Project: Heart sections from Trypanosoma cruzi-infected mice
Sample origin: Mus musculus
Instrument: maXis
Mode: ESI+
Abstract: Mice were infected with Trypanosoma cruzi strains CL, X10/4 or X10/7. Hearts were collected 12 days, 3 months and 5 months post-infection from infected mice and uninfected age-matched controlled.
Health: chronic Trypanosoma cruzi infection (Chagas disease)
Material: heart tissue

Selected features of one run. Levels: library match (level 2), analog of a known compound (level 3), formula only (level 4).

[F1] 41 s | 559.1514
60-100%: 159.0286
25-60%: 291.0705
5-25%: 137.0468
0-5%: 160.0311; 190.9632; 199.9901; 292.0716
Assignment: The ion is C20H24N8NaO10+.
Candidates for C10H12N4O5 [2M+Na]+, with the chance of each: Inosine, O=c1nc[nH]c2c1ncn2C1OC(CO)C(O)C1O 30%; not listed 70%
Peak assignments: m/z 137.0468 C5H5N4O+

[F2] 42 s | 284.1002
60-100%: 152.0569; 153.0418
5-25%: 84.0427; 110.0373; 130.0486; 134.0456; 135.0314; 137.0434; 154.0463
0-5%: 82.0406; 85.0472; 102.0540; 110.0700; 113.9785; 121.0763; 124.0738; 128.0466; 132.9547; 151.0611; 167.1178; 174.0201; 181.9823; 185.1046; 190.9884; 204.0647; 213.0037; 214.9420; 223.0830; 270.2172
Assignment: Likely formula C10H13N5O5 ([M+H]+, ion C10H14N5O5+).
Candidates for C10H13N5O5 [M+H]+, with the chance of each: Guanosine, Nc1nc2c(ncn2C2OC(CO)C(O)C2O)c(=O)[nH]1 41%; not listed 59%
Peak assignments: m/z 128.0466 C4H6N3O2+ loss of C6H8N2O3; m/z 135.0314 C5H3N4O+ loss of C5H11NO4; m/z 152.0569 C5H6N5O+ loss of C5H8O4; m/z 153.0418 C5H5N4O2+ loss of C5H9NO3; m/z 223.0830 C9H11N4O3+ loss of CH3NO2

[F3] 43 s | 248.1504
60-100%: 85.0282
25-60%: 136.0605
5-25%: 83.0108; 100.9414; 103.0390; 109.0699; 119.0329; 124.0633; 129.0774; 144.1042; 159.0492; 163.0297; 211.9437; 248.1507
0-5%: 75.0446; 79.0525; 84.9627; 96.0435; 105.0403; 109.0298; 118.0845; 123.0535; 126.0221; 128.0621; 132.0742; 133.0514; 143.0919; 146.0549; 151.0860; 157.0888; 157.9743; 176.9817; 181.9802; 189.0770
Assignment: [M+H]+ of CAR 4:0;O, C11H21NO5 (rule-based lipid annotation).
Peak assignments: m/z 85.0282 C4H5O2+ loss of C7H17NO3; m/z 96.0435 C5H6NO+ loss of C6H16O4; m/z 103.0390 C4H7O3+ loss of C7H15NO2; m/z 109.0298 C6H5O2+ loss of C5H17NO3; m/z 119.0329 C4H7O4+ loss of C7H15NO; m/z 133.0514 C5H9O4+ loss of C6H13NO; m/z 136.0605 C4H10NO4+ loss of C7H12O; m/z 189.0770 C8H13O5+ loss of C3H9N; m/z 248.1507 C11H22NO5+ (precursor)

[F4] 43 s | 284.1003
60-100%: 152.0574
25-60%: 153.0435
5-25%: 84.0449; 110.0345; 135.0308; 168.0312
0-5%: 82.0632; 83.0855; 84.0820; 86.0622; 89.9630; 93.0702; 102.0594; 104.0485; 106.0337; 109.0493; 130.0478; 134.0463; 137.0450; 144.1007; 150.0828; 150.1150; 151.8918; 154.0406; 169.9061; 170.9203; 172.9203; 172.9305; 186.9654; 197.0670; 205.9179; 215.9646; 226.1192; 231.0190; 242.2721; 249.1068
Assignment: Formula C10H13N5O5, ion [M+H]+. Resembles Guanosine (O1C(CO)C(O)C(O)C1n1cnc2c(=O)[nH]c(N)nc21) but not peak for peak; possibly an isomer.
Peak assignments: m/z 109.0493 C3H9O4+ loss of C7H5N5O; m/z 110.0345 C4H4N3O+ loss of C6H10N2O4; m/z 152.0574 C5H6N5O+ loss of C5H8O4

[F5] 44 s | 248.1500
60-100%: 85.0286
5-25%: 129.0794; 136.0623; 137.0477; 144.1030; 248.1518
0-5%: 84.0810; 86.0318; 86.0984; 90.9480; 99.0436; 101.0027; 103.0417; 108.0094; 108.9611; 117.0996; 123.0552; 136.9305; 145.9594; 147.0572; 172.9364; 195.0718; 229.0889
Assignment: acylcarnitine; CAR 4:0;O; C11H21NO5; [M+H]+. The places of the oxygens and of any double bond are not determined.
Peak assignments: m/z 84.0810 C5H10N+ loss of C6H12O5; m/z 85.0286 C4H5O2+ loss of C7H17NO3; m/z 136.0623 C4H10NO4+ loss of C7H12O; m/z 144.1030 C7H14NO2+ loss of C4H8O3; m/z 248.1518 C11H22NO5+ (precursor)
